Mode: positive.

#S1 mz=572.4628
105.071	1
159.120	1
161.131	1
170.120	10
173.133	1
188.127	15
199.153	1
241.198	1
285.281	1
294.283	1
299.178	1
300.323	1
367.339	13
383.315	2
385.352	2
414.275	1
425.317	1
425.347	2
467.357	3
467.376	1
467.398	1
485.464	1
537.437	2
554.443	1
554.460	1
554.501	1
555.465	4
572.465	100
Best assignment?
Not annotated. Eluted at 5.1 min.

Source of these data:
Organism: Mus musculus
Treatment: high-fat diet plus streptozotocin
Time: 16 weeks of age
Strain: C57BL/6
Material: dorsal root ganglia
Data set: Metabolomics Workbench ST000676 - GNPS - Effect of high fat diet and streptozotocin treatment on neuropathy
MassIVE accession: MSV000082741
